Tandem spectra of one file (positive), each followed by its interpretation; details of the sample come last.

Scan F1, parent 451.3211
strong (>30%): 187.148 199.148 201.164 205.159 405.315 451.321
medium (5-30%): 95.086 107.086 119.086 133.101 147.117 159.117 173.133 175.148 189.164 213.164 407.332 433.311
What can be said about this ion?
Assigned ions: 405.315 C29H41O+, 201.164 C15H21+, 187.148 C14H19+. Composition C30H43O3+; not identified further. RT = 5.0 min

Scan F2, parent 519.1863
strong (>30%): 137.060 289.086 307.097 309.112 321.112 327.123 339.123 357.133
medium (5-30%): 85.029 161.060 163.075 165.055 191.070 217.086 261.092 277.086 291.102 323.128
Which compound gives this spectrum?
Fragment formulas: 339.123 C20H19O5+, 327.123 C19H19O5+, 321.112 C20H17O4+, 307.097 C19H15O4+. Composition C26H31O11+; not identified further. RT = 5.1 min

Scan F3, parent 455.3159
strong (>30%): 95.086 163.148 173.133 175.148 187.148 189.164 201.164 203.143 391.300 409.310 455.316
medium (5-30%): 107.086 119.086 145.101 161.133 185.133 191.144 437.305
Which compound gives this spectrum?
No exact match. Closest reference: a known compound, C=C(C)C1CCC2(C(=O)O)CCC3(C)C(CCC4C5(C)CCC(=O)C(C)(C)C5C(O)CC43C)C12 ([M+H]+ 471.3469), shifted by -16.0313 (-CH4). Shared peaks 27, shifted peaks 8. Ion C29H43O4+, neutral C29H42O4. The link is tentative. RT = 5.1 min

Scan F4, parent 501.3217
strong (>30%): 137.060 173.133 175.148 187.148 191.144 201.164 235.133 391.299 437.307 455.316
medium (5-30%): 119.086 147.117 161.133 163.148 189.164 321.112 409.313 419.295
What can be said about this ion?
Main product ions: 455.316 C29H43O4+, 437.307 C29H41O3+, 201.164 C15H21+, 187.148 C14H19+. Composition C30H45O6+; not identified further. RT = 5.1 min

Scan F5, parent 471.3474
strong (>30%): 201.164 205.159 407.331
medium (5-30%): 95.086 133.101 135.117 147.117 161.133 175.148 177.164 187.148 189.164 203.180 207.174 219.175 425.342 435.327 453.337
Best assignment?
Composition C30H47O4+; not identified further. RT = 5.2 min

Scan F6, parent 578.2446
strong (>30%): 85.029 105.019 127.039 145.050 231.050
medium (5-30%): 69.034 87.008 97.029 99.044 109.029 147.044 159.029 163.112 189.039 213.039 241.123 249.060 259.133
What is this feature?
C25H40NO14+; most likely C25H36O14 as [M+NH4]+. No structure assigned. Likely class: Organooxygen compounds. RT = 5.2 min

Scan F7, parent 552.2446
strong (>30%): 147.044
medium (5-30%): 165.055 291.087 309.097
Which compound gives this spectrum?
Fragments: 309.097 C15H17O7+, 147.044 C9H7O2+. C27H38NO11+; most likely C27H34O11 as [M+NH4]+. No structure assigned. RT = 5.3 min.
Possible structures for C27H34O11 [M+NH4]+ (probability): O=C(O)CC1CCC(=O)C1CC=CCCOC1OC(COC(=O)C=Cc2ccc(O)cc2)C(O)C(O)C1O (in silico) 0.15; not listed 0.85

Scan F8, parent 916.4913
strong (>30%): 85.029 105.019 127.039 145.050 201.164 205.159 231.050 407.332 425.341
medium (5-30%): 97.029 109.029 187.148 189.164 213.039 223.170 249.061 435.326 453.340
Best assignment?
Fragments: 407.332 C29H43O+, 231.050 C9H11O7+, 205.159 C14H21O+, 145.050 C6H9O4+, 127.039 C6H7O3+, 105.019 C3H5O4+. Composition C45H74NO18+; not identified further. RT = 5.3 min

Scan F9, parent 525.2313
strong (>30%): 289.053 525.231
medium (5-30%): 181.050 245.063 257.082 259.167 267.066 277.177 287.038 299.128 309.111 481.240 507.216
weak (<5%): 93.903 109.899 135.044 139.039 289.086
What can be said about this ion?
C24H38NaO11+; most likely C24H38O11 as [M+Na]+. No structure assigned. RT = 5.3 min

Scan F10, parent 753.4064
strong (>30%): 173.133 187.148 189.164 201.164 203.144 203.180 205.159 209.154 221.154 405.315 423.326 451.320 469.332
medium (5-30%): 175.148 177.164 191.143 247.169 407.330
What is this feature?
C39H61O14+; most likely C39H60O14 as [M+H]+. No structure assigned. RT = 5.3 min

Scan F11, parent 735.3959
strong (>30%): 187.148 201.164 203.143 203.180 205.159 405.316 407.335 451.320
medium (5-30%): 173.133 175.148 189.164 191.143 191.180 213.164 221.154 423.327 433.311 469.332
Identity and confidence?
Composition C39H59O13+; not identified further. RT = 5.3 min

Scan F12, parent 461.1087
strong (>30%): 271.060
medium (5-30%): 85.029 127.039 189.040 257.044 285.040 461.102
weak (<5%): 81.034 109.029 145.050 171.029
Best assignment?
Tentative composition C22H21O11+. RT = 5.5 min

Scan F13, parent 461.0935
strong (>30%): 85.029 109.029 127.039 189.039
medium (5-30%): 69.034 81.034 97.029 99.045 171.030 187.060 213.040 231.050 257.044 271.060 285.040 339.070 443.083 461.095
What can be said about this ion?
Peaks explained: 189.039 C7H9O6+, 127.039 C6H7O3+, 109.029 C6H5O2+. Tentative composition C18H21O14+. RT = 5.5 min

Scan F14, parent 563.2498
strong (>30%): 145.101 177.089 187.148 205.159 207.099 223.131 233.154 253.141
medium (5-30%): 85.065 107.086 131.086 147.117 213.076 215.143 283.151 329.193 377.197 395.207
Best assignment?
Fragment formulas: 377.197 C21H29O6+, 233.154 C15H21O2+, 205.159 C14H21O+, 187.148 C14H19+, 147.117 C11H15+, 145.101 C11H13+. Composition C29H39O11+; not identified further. RT = 5.5 min

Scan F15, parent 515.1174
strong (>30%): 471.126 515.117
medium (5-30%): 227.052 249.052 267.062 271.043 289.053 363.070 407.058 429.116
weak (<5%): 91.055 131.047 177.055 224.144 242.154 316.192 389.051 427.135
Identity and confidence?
C23H24NaO12+; most likely C23H24O12 as [M+Na]+. No structure assigned. RT = 5.6 min.
Possible structures for C23H24O12 [M+Na]+ (probability): O=C(O)CC(=O)OCC1OC(Oc2cccc(O)c2C(=O)OCc2ccccc2)C(O)C(O)C1O (in silico) 0.16; not listed 0.84

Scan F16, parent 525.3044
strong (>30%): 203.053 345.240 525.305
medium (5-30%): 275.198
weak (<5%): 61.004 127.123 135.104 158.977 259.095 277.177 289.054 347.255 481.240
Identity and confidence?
C26H46NaO9+; most likely C26H46O9 as [M+Na]+. No structure assigned. Likely class: Prenol lipids. RT = 5.6 min

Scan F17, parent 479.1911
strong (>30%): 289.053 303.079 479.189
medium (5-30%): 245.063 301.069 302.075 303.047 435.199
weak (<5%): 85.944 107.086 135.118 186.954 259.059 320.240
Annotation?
C22H32NaO10+; most likely C22H32O10 as [M+Na]+. No structure assigned. RT = 5.6 min.
Possible structures for C22H32O10 [M+Na]+ (probability): CC1=CC(=O)CC(C)(C)C1C=CC(C)OC1OC(COC(=O)CC(=O)O)C(O)C(O)C1O (in silico) 0.11; CC(=O)C=CC1C(C)=CC(OC2OC(COC(=O)CC(=O)O)C(O)C(O)C2O)CC1(C)C (in silico) 0.03; not listed 0.86

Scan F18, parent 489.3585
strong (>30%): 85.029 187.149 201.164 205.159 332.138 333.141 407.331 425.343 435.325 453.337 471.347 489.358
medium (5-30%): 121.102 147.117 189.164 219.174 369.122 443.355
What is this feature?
Composition C30H49O5+; not identified further. RT = 5.7 min

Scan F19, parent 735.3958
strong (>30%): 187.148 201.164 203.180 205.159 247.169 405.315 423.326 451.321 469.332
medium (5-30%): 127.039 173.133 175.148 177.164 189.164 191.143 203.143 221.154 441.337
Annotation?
Peaks explained: 469.332 C30H45O4+, 451.321 C30H43O3+, 205.159 C14H21O+, 201.164 C15H21+. Composition C39H59O13+; not identified further. RT = 5.7 min

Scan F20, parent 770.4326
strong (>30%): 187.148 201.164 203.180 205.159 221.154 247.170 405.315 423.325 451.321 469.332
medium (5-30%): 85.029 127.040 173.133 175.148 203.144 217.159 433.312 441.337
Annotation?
Fragment formulas: 469.332 C30H45O4+, 451.321 C30H43O3+, 205.159 C14H21O+. C39H64NO14+; most likely C39H60O14 as [M+NH4]+. No structure assigned. RT = 5.7 min

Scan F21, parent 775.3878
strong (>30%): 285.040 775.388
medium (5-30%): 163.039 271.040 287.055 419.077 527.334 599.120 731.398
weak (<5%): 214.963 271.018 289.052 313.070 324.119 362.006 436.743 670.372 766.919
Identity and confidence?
C39H60NaO14+; most likely C39H60O14 as [M+Na]+. No structure assigned. RT = 5.7 min

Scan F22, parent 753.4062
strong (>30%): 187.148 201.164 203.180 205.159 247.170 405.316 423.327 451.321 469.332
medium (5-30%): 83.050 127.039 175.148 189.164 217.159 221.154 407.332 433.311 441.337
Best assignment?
C39H61O14+; most likely C39H60O14 as [M+H]+. No structure assigned. RT = 5.7 min

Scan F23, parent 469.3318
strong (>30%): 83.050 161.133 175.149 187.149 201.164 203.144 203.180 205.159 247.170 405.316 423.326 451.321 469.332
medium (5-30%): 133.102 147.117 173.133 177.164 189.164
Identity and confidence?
Level 3: related to the [M+H]+ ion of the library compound, C=C(C)C1CCC2(C(=O)O)CCC3(C)C(CCC4C5(C)CCC(=O)C(C)(C)C5C(O)CC43C)C12, with -H2 (-2.0157 Da). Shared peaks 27, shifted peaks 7. Formula C30H44O4, [M+H]+. Treat the relationship as a lead only. Co-elutes with F19, which gives this ion as a fragment: possibly formed in the source. RT = 5.7 min

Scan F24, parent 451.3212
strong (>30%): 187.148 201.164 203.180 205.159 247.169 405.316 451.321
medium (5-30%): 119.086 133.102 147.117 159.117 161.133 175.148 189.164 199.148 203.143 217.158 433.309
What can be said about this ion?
Formula C30H42O3, ion [M+H]+. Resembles Dysolenticin B (CC(C)=CC1C=C(C2CCC3(C)C4=CCC5C(C)(C)C(=O)CCC5(C)C4CCC23C)C(=O)O1) but not peak for peak; possibly an isomer. May be an in-source fragment of F19. RT = 5.7 min

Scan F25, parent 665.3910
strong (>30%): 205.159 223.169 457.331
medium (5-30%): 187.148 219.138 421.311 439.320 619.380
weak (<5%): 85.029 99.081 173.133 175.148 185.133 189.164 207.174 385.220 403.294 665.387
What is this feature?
Peaks explained: 457.331 C29H45O4+, 223.169 C14H23O2+, 205.159 C14H21O+. C36H57O11+; most likely C36H56O11 as [M+H]+. No structure assigned. RT = 5.8 min

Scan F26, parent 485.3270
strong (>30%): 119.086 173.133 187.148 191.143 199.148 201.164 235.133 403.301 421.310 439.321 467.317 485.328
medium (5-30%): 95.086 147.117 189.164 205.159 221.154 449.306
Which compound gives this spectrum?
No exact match. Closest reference: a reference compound, C=C(C)C1CCC2(C(=O)O)CCC3(C)C(CCC4C5(C)CCC(=O)C(C)(C)C5C(O)CC43C)C12 ([M+H]+ 471.3469), shifted by +13.9793 (+O -H2). 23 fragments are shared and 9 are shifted. That gives C30H44O5 ([M+H]+). The link is tentative. RT = 5.8 min

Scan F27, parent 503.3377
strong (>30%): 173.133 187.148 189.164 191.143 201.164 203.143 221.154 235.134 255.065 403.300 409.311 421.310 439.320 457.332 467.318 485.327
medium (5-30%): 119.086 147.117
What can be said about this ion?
Peaks explained: 439.320 C29H43O3+, 421.310 C29H41O2+, 255.065 C15H11O4+, 187.148 C14H19+. C30H47O6+; most likely C30H46O6 as [M+H]+. No structure assigned. RT = 5.8 min

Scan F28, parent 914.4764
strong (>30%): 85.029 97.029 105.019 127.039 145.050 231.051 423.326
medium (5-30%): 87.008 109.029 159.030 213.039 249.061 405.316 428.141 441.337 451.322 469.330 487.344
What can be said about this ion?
C45H72NO18+; most likely C45H68O18 as [M+NH4]+. No structure assigned. RT = 5.9 min

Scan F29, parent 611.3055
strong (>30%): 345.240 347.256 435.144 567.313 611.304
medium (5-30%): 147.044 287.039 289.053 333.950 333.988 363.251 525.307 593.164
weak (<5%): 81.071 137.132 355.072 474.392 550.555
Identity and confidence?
C29H48NaO12+; most likely C29H48O12 as [M+Na]+. No structure assigned. RT = 6.0 min

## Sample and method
Sample origin: Monarda punctata
Acquired on: Orbitrap Fusion
Sample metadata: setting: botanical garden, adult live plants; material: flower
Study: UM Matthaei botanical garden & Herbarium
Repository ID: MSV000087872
